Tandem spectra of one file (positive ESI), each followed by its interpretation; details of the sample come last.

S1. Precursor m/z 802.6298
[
184.073 ... 1000 = C5H15NO4P+
802.630 ... 57 = C45H89NO8P+ (precursor)
]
[M+H]+ of PC 37:1, C45H88NO8P. (p = 1.00). Elutes at 720 s. Collision energy 25.

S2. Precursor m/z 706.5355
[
184.073 ... 1000 = C5H15NO4P+
706.539 ... 49 = C38H77NO8P+ (precursor)
]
Lipid: PC 30:0 (C38H76NO8P, [M+H]+). Only the total of carbons and double bonds is known. Elutes at 719 s. Collision energy 25.

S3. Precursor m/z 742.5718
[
81.070 ... 49 = C6H9+
83.086 ... 59 = C6H11+
85.102 ... 52 = C6H13+
86.097 ... 77 = C5H12N+
95.086 ... 83 = C7H11+
97.101 ... 49 = C7H13+
109.101 ... 47 = C8H13+
111.117 ... 36
120.966 ... 180
121.101 ... 44 = C9H13+
123.117 ... 36
135.117 ... 45 = C10H15+
146.982 ... 83 = C2H5NaO4P+
149.023 ... 45 = C8H5O3+
164.008 ... 468 = C2H8NNaO4P+
184.073 ... 1000
339.289 ... 656 = C21H39O3+
353.304 ... 559 = C22H41O3+
365.305 ... 182 = C23H41O3+
378.276 ... 38
390.275 ... 141 = C18H42NNaO4P+
404.291 ... 171 = C19H44NNaO4P+
478.232 ... 32
537.522 ... 72
579.533 ... 227 = C35H72NaO4+
601.515 ... 317
683.497 ... 208 = C37H73NaO7P+
699.494 ... 155
]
Composition C40H82NNaO7P+; not identified further. Likely class: Glycerophospholipids. Another ion of the same compound would help confirm this. (p = 0.92). Elutes at 719 s. Collision energy 25.

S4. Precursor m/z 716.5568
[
81.070 ... 70 = C6H9+
83.086 ... 63 = C6H11+
95.086 ... 73 = C7H11+
97.101 ... 54 = C7H13+
109.101 ... 53 = C8H13+
111.117 ... 32
121.101 ... 49 = C9H13+
135.117 ... 53 = C10H15+
149.132 ... 31
184.073 ... 295 = C5H15NO4P+
266.283 ... 36
279.268 ... 38
280.299 ... 50 = C19H38N+
311.258 ... 33
313.273 ... 196 = C19H37O3+
327.289 ... 35
339.289 ... 1000 = C21H39O3+
353.304 ... 868 = C22H41O3+
364.260 ... 213 = C18H39NO4P+
367.320 ... 54 = C23H43O3+
378.276 ... 248 = C19H41NO4P+
404.292 ... 52 = C21H43NO4P+
]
Ion C40H79NO7P+, likely [M+H]+ of C40H78NO7P; structure open. Likely class: Glycerophospholipids. (p = 0.98). Elutes at 719 s. Collision energy 25.

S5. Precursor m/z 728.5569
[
81.070 ... 119 = C6H9+
83.086 ... 71 = C6H11+
93.070 ... 38
95.086 ... 160 = C7H11+
97.065 ... 68 = C6H9O+
97.101 ... 76 = C7H13+
107.086 ... 35
109.101 ... 110 = C8H13+
111.117 ... 37
119.085 ... 32
121.101 ... 88 = C9H13+
123.117 ... 63 = C9H15+
129.055 ... 82 = C6H9O3+
133.101 ... 46 = C10H13+
135.117 ... 51 = C10H15+
161.132 ... 90 = C12H17+
175.148 ... 51 = C13H19+
245.226 ... 62 = C18H29+
266.283 ... 73
273.257 ... 137 = C20H33+
294.316 ... 49 = C20H40N+
337.273 ... 598 = C21H37O3+
339.289 ... 471 = C21H39O3+
364.260 ... 349 = C22H36O4+•
365.304 ... 1000 = C23H41O3+
390.276 ... 111 = C20H41NO4P+
392.291 ... 205 = C20H43NO4P+
587.536 ... 35
]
Ion C41H79NO7P+, likely [M+H]+ of C41H78NO7P; structure open. Likely class: Glycerophospholipids. (p = 0.99). Elutes at 719 s. Collision energy 25.

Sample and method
Species: Homo sapiens
Instrument: ABI Sciex 6600 TripleTOF
Genotype: circLARP2 knockout
Material: Cultured cells
Strain: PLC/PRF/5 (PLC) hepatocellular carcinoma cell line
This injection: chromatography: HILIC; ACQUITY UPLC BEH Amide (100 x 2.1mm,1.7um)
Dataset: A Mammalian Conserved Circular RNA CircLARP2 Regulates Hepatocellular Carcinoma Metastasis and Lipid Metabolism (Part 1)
